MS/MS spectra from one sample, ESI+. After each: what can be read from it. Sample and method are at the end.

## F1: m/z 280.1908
55.0550   0.01 C4H7+ / 57.0707   0.01 C4H9+ / 67.0551   0.02 C5H7+ / 69.0343   0.04 C4H5O+ / 71.0499   0.02 C4H7O+ / 79.0549   0.02 C6H7+ / 81.0705   0.02 C6H9+ / 93.0705   0.01 C7H9+ / 95.0861   0.02 C7H11+ / 111.0808   0.08 C7H11O+ / 122.0967   0.02 C8H12N+ / 149.0234   0.06 C8H5O3+ / 150.0268   0.06 / 150.0917   0.01 C9H12NO+ / 162.0221   0.01 / 168.1016   0.01 C9H14NO2+ / 182.1176   0.02 C10H16NO2+ / 188.1430   0.02 C13H18N+ / 206.1540   0.03 C13H20NO+ / 252.1956   0.01 C15H26NO2+ / 262.1802   0.12 C16H24NO2+ / 280.1906   1.00 C16H26NO3+ precursor
-> Ion formula C16H26NO3+; adduct and structure open. Confidence 0.99. CE 27.5.

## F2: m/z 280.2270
55.0551   0.01 C4H7+ / 67.0550   0.01 C5H7+ / 81.0707   0.01 C6H9+ / 84.0814   0.03 C5H10N+ / 93.0704   0.01 C7H9+ / 95.0862   0.01 C7H11+ / 96.0811   0.02 C6H10N+ / 98.0971   0.01 C6H12N+ / 107.0861   0.01 C8H11+ / 109.1014   0.01 C8H13+ / 110.0967   0.01 C7H12N+ / 122.0971   0.01 C8H12N+ / 124.1122   0.01 C8H14N+ / 136.1120   0.01 C9H14N+ / 137.1201   0.01 / 138.1277   0.06 C9H16N+ / 166.1585   0.01 C11H20N+ / 280.2270   1.00 C17H30NO2+ precursor
-> Ion formula C17H30NO2+; adduct and structure open. Confidence 0.99. CE 27.5.
Possible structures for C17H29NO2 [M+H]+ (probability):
11% stemaphylline, CC1CC(CC(C)C2CCCCN3CCCC23)OC1=O
89% not listed

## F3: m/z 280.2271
55.0551   0.01 C4H7+ / 69.0706   0.01 C5H9+ / 81.0705   0.01 C6H9+ / 84.0814   0.03 C5H10N+ / 93.0705   0.01 C7H9+ / 95.0860   0.01 C7H11+ / 96.0813   0.02 C6H10N+ / 98.0969   0.01 C6H12N+ / 107.0859   0.01 C8H11+ / 110.0968   0.01 C7H12N+ / 124.1124   0.01 C8H14N+ / 136.1121   0.01 C9H14N+ / 137.1202   0.01 / 138.1277   0.06 C9H16N+ / 149.0237   0.01 / 150.0273   0.01 / 166.1590   0.01 C11H20N+ / 280.2269   1.00 C17H30NO2+ precursor
-> Ion formula C17H30NO2+; adduct and structure open. Confidence 0.99. CE 27.5.
Possible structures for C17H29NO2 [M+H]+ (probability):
11% stemaphylline, CC1CC(CC(C)C2CCCCN3CCCC23)OC1=O
89% not listed

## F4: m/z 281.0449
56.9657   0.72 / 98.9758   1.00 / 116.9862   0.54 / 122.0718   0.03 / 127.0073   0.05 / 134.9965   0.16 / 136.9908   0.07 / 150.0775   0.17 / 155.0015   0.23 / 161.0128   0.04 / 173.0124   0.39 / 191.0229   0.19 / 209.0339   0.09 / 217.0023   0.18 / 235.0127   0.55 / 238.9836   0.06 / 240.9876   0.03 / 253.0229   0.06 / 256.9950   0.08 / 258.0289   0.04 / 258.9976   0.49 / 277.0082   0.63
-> No confident match or formula. CE 27.5.

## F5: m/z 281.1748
55.0551   0.34 C4H7+ / 57.0344   0.31 C3H5O+ / 67.0550   0.84 C5H7+ / 69.0707   0.18 C5H9+ / 79.0549   1.00 C6H7+ / 81.0341   0.17 C5H5O+ / 81.0705   0.67 C6H9+ / 83.0498   0.39 C5H7O+ / 91.0548   0.69 C7H7+ / 93.0704   0.83 C7H9+ / 95.0497   0.33 C6H7O+ / 95.0861   0.43 C7H11+ / 105.0703   0.49 C8H9+ / 107.0859   0.30 C8H11+ / 119.0858   0.29 C9H11+ / 129.0701   0.22 C10H9+ / 133.1013   0.14 C10H13+ / 147.1167   0.48 C11H15+ / 161.1323   0.16 C12H17+ / 171.1169   0.33 C13H15+ / 207.1382   0.19 C13H19O2+ / 281.1747   0.71 C16H25O4+ precursor
-> Ion formula C16H25O4+; adduct and structure open. Confidence 1.00. CE 27.5.

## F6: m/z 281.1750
55.0551   0.34 C4H7+ / 57.0344   0.25 C3H5O+ / 67.0550   0.85 C5H7+ / 69.0707   0.21 C5H9+ / 79.0549   1.00 C6H7+ / 81.0342   0.17 C5H5O+ / 81.0706   0.74 C6H9+ / 83.0498   0.36 C5H7O+ / 91.0548   0.68 C7H7+ / 93.0705   0.68 C7H9+ / 95.0497   0.28 C6H7O+ / 95.0861   0.44 C7H11+ / 105.0703   0.52 C8H9+ / 107.0859   0.24 C8H11+ / 119.0858   0.32 C9H11+ / 129.0701   0.18 C10H9+ / 133.1014   0.15 C10H13+ / 147.1169   0.43 C11H15+ / 161.1325   0.17 C12H17+ / 171.1170   0.29 C13H15+ / 207.1385   0.16 C13H19O2+ / 281.1748   0.63 C16H25O4+ precursor
-> Ion formula C16H25O4+; adduct and structure open. Confidence 1.00. CE 27.5.

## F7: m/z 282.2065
55.0552   0.01 C4H7+ / 69.0343   0.02 C4H5O+ / 69.0708   0.01 C5H9+ / 79.0551   0.01 C6H7+ / 81.0705   0.01 C6H9+ / 93.0704   0.01 C7H9+ / 95.0861   0.01 C7H11+ / 96.0815   0.01 C6H10N+ / 98.9758   0.01 / 105.0703   0.01 C8H9+ / 124.1122   0.01 C8H14N+ / 125.0965   0.01 C8H13O+ / 138.1277   0.03 C9H16N+ / 140.0708   0.01 C7H10NO2+ / 151.1117   0.01 C10H15O+ / 161.0961   0.01 / 170.1178   0.01 C9H16NO2+ / 246.1855   0.01 C16H24NO+ / 247.1694   0.02 C16H23O2+ / 264.1957   0.04 C16H26NO2+ / 277.0088   0.01 / 282.2063   1.00 C16H28NO3+ precursor
-> C16H28NO3+; most likely C16H27NO3 as [M+H]+. No structure assigned. Confidence 0.72. CE 27.5.

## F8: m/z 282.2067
69.0344   0.01 C4H5O+ / 70.0659   0.02 C4H8N+ / 81.0704   0.01 C6H9+ / 85.0291   0.01 C4H5O2+ / 95.0860   0.02 C7H11+ / 96.0813   0.01 C6H10N+ / 98.9759   0.06 / 100.0763   0.05 C5H10NO+ / 116.9863   0.05 / 121.0287   0.02 C7H5O2+ / 124.1125   0.02 C8H14N+ / 134.9966   0.01 / 138.1277   0.09 C9H16N+ / 140.1070   0.03 C8H14NO+ / 150.0915   0.02 C9H12NO+ / 156.1384   0.05 C9H18NO+ / 168.1020   0.01 C9H14NO2+ / 190.1592   0.02 C13H20N+ / 258.9977   0.04 / 264.1960   0.29 C16H26NO2+ / 277.0078   0.04 / 282.2063   1.00 C16H28NO3+ precursor
-> C16H28NO3+; most likely C16H27NO3 as [M+H]+. No structure assigned. Confidence 0.94. CE 27.5.

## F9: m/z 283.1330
179.0858   0.02 / 197.0960   0.06 C14H13O+ / 208.0883   0.06 / 209.0965   0.04 C15H13O+ / 212.1200   0.04 / 222.1042   0.02 / 223.1117   0.07 C16H15O+ / 224.1192   0.03 / 225.0910   0.15 C15H13O2+ / 237.1266   0.02 / 239.1074   0.03 C16H15O2+ / 240.1145   0.22 C16H16O2+• / 251.1069   0.04 C17H15O2+ / 252.1137   0.02 / 253.0862   0.09 C16H13O3+ / 255.1379   0.11 C17H19O2+ / 265.1222   0.04 C18H17O2+ / 267.1017   0.34 C17H15O3+ / 268.1094   0.67 C17H16O3+• / 269.1126   0.02 / 281.1173   0.02 / 283.1329   1.00 C18H19O3+ precursor
-> Ion formula C18H19O3+; adduct and structure open. Confidence 1.00. CE 27.5.

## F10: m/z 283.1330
98.9757   0.03 / 165.0706   0.02 / 179.0858   0.02 / 180.0931   0.02 / 190.0778   0.03 / 195.1168   0.04 / 197.0961   0.04 C14H13O+ / 205.1012   0.04 C16H13+ / 208.0884   0.20 C15H12O+• / 209.0956   0.04 / 223.1119   0.21 C16H15O+ / 225.0911   0.37 C15H13O2+ / 235.0747   0.02 / 236.0832   0.20 C16H12O2+• / 237.0911   0.02 / 240.1146   0.08 / 241.1227   0.03 / 251.1068   0.90 C17H15O2+ / 252.1134   0.13 / 253.0860   0.24 C16H13O3+ / 268.1094   0.29 C17H16O3+• / 283.1328   1.00 C18H19O3+ precursor
-> Ion formula C18H19O3+; adduct and structure open. Confidence 0.99. CE 27.5.

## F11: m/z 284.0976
53.0394   0.09 C4H5+ / 55.0187   0.07 C3H3O+ / 57.0343   0.05 C3H5O+ / 61.0292   0.08 C2H5O2+ / 69.0343   0.37 C4H5O+ / 71.0499   0.07 C4H7O+ / 73.0292   0.13 C3H5O2+ / 81.0342   0.34 C5H5O+ / 85.0291   1.00 C4H5O2+ / 87.0083   0.42 C3H3O3+ / 97.0290   0.50 C5H5O2+ / 99.0445   0.17 C5H7O2+ / 105.0187   0.62 C3H5O4+ / 108.0448   0.11 / 109.0287   0.31 C6H5O2+ / 127.0392   0.91 C6H7O3+ / 145.0496   0.81 C6H9O4+ / 159.0289   0.31 C6H7O5+ / 213.0390   0.05 C9H9O6+ / 231.0501   0.27 C9H11O7+ / 249.0602   0.10 C9H13O8+ / 284.0974   0.07 C9H18NO9+ precursor
-> C9H18NO9+; most likely C9H14O9 as [M+NH4]+. No structure assigned. Confidence 0.97. CE 27.5.
Possible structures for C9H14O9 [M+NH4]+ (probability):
38% O=C(O)CC(=O)OCC1OC(O)C(O)C(O)C1O
62% not listed

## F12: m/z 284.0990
110.0353   0.02 / 119.0192   0.02 / 135.0303   0.05 C5H3N4O+ / 152.0567   1.00 C5H6N5O+ / 153.0409   0.06 C5H5N4O2+ / 219.0197   0.02 / 261.0302   0.13
-> C10H14N5O5+; most likely C10H13N5O5 as [M+H]+. No structure assigned. Confidence 0.98. CE 27.5.
Possible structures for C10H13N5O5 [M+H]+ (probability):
43% Guanosine, Nc1nc2c(ncn2C2OC(CO)C(O)C2O)c(=O)[nH]1
57% not listed

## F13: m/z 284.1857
56.9657   0.04 / 58.0660   0.08 C3H8N+ / 67.0551   0.02 C5H7+ / 69.0343   0.02 C4H5O+ / 79.0549   0.03 C6H7+ / 81.0705   0.02 C6H9+ / 84.0815   0.02 C5H10N+ / 87.0447   0.27 C4H7O2+ / 97.0289   0.10 C5H5O2+ / 107.0860   0.11 C8H11+ / 117.0702   0.02 C9H9+ / 125.0965   0.03 C8H13O+ / 135.0805   0.09 C9H11O+ / 153.0909   0.07 C9H13O2+ / 174.0221   0.03 / 192.0332   0.05 / 198.1490   0.35 C11H20NO2+ / 215.0493   0.02 / 235.0761   0.02 / 261.0545   0.10 / 279.0651   0.06 / 284.1856   1.00 C15H26NO4+ precursor
-> Ion formula C15H26NO4+; adduct and structure open. Confidence 0.98. CE 27.5.

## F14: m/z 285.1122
105.0703   0.03 / 133.0650   0.02 / 137.0597   0.03 / 146.0363   0.03 / 154.0776   0.02 / 161.0598   0.14 C10H9O2+ / 165.0700   0.22 C13H9+ / 181.0646   0.03 / 182.0727   0.09 / 193.0648   0.22 C14H9O+ / 194.0715   0.02 / 210.0676   0.17 C14H10O2+• / 211.0754   0.02 / 221.0597   0.28 C15H9O2+ / 225.0910   0.36 C15H13O2+ / 238.0622   0.09 / 239.0692   0.02 / 253.0859   1.00 C16H13O3+ / 254.0918   0.07 / 270.0884   0.03 / 285.1122   0.46 C17H17O4+ precursor
-> Ion formula C17H17O4+; adduct and structure open. Confidence 1.00. CE 27.5.

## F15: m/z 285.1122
105.0705   0.02 / 146.0364   0.03 / 161.0599   0.15 C10H9O2+ / 165.0700   0.23 C13H9+ / 181.0650   0.04 / 182.0728   0.09 / 193.0649   0.21 C14H9O+ / 194.0726   0.02 / 210.0677   0.17 C14H10O2+• / 211.0742   0.02 / 221.0598   0.27 C15H9O2+ / 222.0664   0.03 / 225.0911   0.34 C15H13O2+ / 238.0625   0.08 / 239.0694   0.02 / 253.0860   1.00 C16H13O3+ / 254.0913   0.08 / 270.0889   0.02 / 285.1122   0.43 C17H17O4+ precursor
-> Ion formula C17H17O4+; adduct and structure open. Confidence 1.00. CE 27.5.

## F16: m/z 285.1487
192.0934   0.03 / 195.0804   0.11 C14H11O+ / 196.0878   0.03 / 207.1168   0.08 C16H15+ / 209.0962   0.05 C15H13O+ / 210.1039   0.21 C15H14O+• / 211.1114   0.06 C15H15O+ / 220.0882   0.04 / 225.1273   0.20 C16H17O+ / 227.1065   0.10 C15H15O2+ / 235.1117   0.08 C17H15O+ / 237.0910   0.05 C16H13O2+ / 238.0987   0.33 C16H14O2+• / 239.1062   0.13 C16H15O2+ / 242.1300   0.04 / 252.1149   0.03 / 253.1223   0.75 C17H17O2+ / 254.1299   0.41 C17H18O2+• / 255.1017   0.15 C16H15O3+ / 267.1375   0.03 C18H19O2+ / 270.1250   0.38 C17H18O3+• / 285.1484   1.00 C18H21O3+ precursor
-> Ion formula C18H21O3+; adduct and structure open. Confidence 1.00. CE 27.5.

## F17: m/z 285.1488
125.0234   0.09 C6H5O3+ / 165.0703   0.10 C13H9+ / 192.0931   0.11 C15H12+• / 193.0648   0.08 / 207.1170   0.19 C16H15+ / 209.0960   0.09 C15H13O+ / 210.0677   0.09 C14H10O2+• / 221.0595   0.10 / 224.1197   0.13 C16H16O+• / 225.0912   0.21 C15H13O2+ / 235.1117   0.24 C17H15O+ / 237.0909   0.11 C16H13O2+ / 238.0981   0.12 C16H14O2+• / 239.1428   0.31 C17H19O+ / 252.1146   0.24 C17H16O2+• / 253.0863   0.38 / 253.1226   0.23 C17H17O2+ / 267.1026   0.13 / 267.1382   0.70 C18H19O2+ / 269.0827   0.10 / 270.1248   0.16 C17H18O3+• / 285.1484   1.00 C18H21O3+ precursor
-> Ion formula C18H21O3+; adduct and structure open. Confidence 0.99. CE 27.5.

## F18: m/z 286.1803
121.0650   0.02 / 121.0888   0.03 / 134.0965   0.24 C9H12N+ / 165.1149   0.69 C10H15NO+• / 166.1187   0.02 / 286.1800   1.00 C18H24NO2+ precursor
-> C18H24NO2+; most likely C18H23NO2 as [M+H]+. No structure assigned. Confidence 0.86. CE 27.5.

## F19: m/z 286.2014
55.0550   0.01 / 58.0660   0.07 C3H8N+ / 67.0550   0.04 C5H7+ / 70.0660   0.03 C4H8N+ / 71.0499   0.03 C4H7O+ / 79.0550   0.01 / 81.0706   0.04 C6H9+ / 85.0654   0.03 C5H9O+ / 87.0446   0.21 C4H7O2+ / 95.0860   0.01 C7H11+ / 97.0653   0.04 C6H9O+ / 99.0444   0.02 C5H7O2+ / 109.1015   0.09 C8H13+ / 116.0706   0.01 C5H10NO2+ / 132.1020   0.01 / 137.0964   0.04 C9H13O+ / 155.1066   0.03 C9H15O2+ / 180.1384   0.02 C11H18NO+ / 182.1543   0.03 C11H20NO+ / 200.1645   0.27 C11H22NO2+ / 268.1909   0.03 C15H26NO3+ / 286.2011   1.00 C15H28NO4+ precursor
-> Ion formula C15H28NO4+; adduct and structure open. Confidence 0.99. CE 27.5.

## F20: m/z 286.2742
55.0551   0.04 C4H7+ / 57.0708   0.05 C4H9+ / 60.0453   0.09 C2H6NO+ / 67.0551   0.02 C5H7+ / 68.0503   0.08 C4H6N+ / 69.0707   0.04 C5H9+ / 70.0660   0.01 C4H8N+ / 71.0863   0.02 C5H11+ / 79.0548   0.01 C6H7+ / 81.0706   0.03 C6H9+ / 82.0658   0.02 C5H8N+ / 83.0862   0.03 C6H11+ / 85.1019   0.01 C6H13+ / 86.0608   0.05 C4H8NO+ / 95.0862   0.02 C7H11+ / 96.0814   0.01 C6H10N+ / 97.1018   0.01 C7H13+ / 212.2373   0.04 C14H30N+ / 250.2531   0.13 C17H32N+ / 268.2635   0.24 C17H34NO+ / 269.2661   0.01 / 286.2741   1.00 C17H36NO2+ precursor
-> C17H36NO2+; most likely C17H35NO2 as [M+H]+. No structure assigned. Confidence 0.91. CE 27.5.
Possible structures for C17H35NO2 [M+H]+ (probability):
13% CCCCCCCCCCCCCC1NCC(O)C1O (in silico)
6% 3-dehydro-15-methylhexadecasphinganine, CC(C)CCCCCCCCCCCC(=O)C(N)CO
3% CCCCCCCCCCCCC1CC(O)C(CO)N1 (in silico)
78% not listed

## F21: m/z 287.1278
179.0856   0.05 C14H11+ / 194.0725   0.09 C14H10O+• / 195.0805   0.16 C14H11O+ / 197.0597   0.05 C13H9O2+ / 209.0961   0.20 C15H13O+ / 211.0753   0.11 C14H11O2+ / 212.0832   0.12 C14H12O2+• / 223.0756   0.08 C15H11O2+ / 224.0835   0.07 C15H12O2+• / 226.0988   0.12 C15H14O2+• / 227.1066   0.27 C15H15O2+ / 237.0909   0.06 C16H13O2+ / 238.0985   0.07 C16H14O2+• / 239.0703   0.07 C15H11O3+ / 240.0779   0.13 C15H12O3+• / 241.1222   0.24 C16H17O2+ / 254.0938   0.12 C16H14O3+• / 255.1015   0.65 C16H15O3+ / 256.1078   0.08 / 269.1172   0.54 C17H17O3+ / 272.1041   0.08 C16H16O4+• / 287.1275   1.00 C17H19O4+ precursor
-> C17H19O4+; most likely C17H18O4 as [M+H]+. No structure assigned. Confidence 0.83. CE 27.5.

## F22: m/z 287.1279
91.0548   0.42 C7H7+ / 93.0705   0.13 C7H9+ / 105.0703   0.03 / 107.0497   0.03 / 109.0652   0.14 C7H9O+ / 119.0607   0.09 / 121.0651   1.00 C8H9O+ / 125.0600   0.12 C7H9O2+ / 135.0806   0.32 C9H11O+ / 145.0648   0.04 C10H9O+ / 151.0751   0.03 / 153.0547   0.24 C8H9O3+ / 161.0600   0.03 / 161.0961   0.03 / 194.0728   0.03 / 209.0963   0.08 C15H13O+ / 211.0755   0.04 / 226.0992   0.04 / 241.1223   0.15 C16H17O2+ / 254.0937   0.04 / 269.1173   0.28 C17H17O3+ / 287.1279   0.12 C17H19O4+ precursor
-> Ion formula C17H19O4+; adduct and structure open. Confidence 1.00. CE 27.5.

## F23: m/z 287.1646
57.0707   0.03 / 62.0609   0.02 / 71.0863   0.02 / 79.0549   0.09 C6H7+ / 91.0548   0.03 / 103.0546   0.06 C8H7+ / 105.0703   0.36 C8H9+ / 120.0572   0.04 / 121.0652   0.05 C8H9O+ / 121.1015   0.02 / 135.0805   1.00 C9H11O+ / 136.0834   0.02 / 149.0965   0.02 / 164.0833   0.05 / 165.0913   0.05 C10H13O2+ / 166.0944   0.06 / 179.1067   0.14 C11H15O2+ / 268.2997   0.02 / 287.1635   0.08 C18H23O3+ precursor
-> C18H23O3+; most likely C18H22O3 as [M+H]+. No structure assigned. Confidence 1.00. CE 27.5.
Possible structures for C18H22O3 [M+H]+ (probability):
14% 1,3-dimethoxy-5-[2-(2-methoxyphenyl)ethyl]-2-methylbenzene, COc1ccccc1CCc1cc(OC)c(C)c(OC)c1
9% 1,3-dimethoxy-5-[2-(4-methoxyphenyl)ethyl]-2-methylbenzene, COc1ccc(CCc2cc(OC)c(C)c(OC)c2)cc1
8% COc1cccc(CCc2cc(OC)c(C)c(OC)c2)c1 (in silico)
69% not listed

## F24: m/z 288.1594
67.0550   0.04 C5H7+ / 80.0502   0.13 C5H6N+ / 94.0656   0.05 C6H8N+ / 95.0861   0.09 C7H11+ / 99.0446   0.10 C5H7O2+ / 106.0656   0.03 / 120.0810   0.43 C8H10N+ / 121.0649   0.08 C8H9O+ / 127.0391   0.03 / 132.0808   0.10 C9H10N+ / 133.0889   0.05 / 134.0965   0.06 C9H12N+ / 144.0810   0.04 / 148.0757   0.03 / 151.0752   0.05 C9H11O2+ / 162.1278   1.00 C11H16N+ / 163.1315   0.04 / 172.1120   0.19 C12H14N+ / 190.1227   0.85 C12H16NO+ / 191.1267   0.03 / 256.1330   0.12 C16H18NO2+ / 288.1590   0.67 C17H22NO3+ precursor
-> C17H22NO3+; most likely C17H21NO3 as [M+H]+. No structure assigned. Confidence 0.90. CE 27.5.
Possible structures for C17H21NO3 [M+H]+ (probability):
19% CC1=CC(C2OC3CCCn4cccc4C3C2C)OC1=O (in silico)
7% CCC1C2c3cccn3CCCC2OC12C=C(C)C(=O)O2
74% not listed

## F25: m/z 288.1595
84.0815   0.02 / 108.0813   0.02 / 122.0966   0.03 C8H12N+ / 123.1047   0.02 / 134.0965   0.03 / 136.1121   0.84 C9H14N+ / 137.1155   0.02 / 164.1435   0.22 C11H18N+ / 260.1647   0.04 C16H22NO2+ / 288.1592   1.00 C17H22NO3+ precursor
-> C17H22NO3+; most likely C17H21NO3 as [M+H]+. No structure assigned. Confidence 0.75. CE 27.5.

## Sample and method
Source given for the study: Stemona japonica
Instrument: Q Exactive
Study: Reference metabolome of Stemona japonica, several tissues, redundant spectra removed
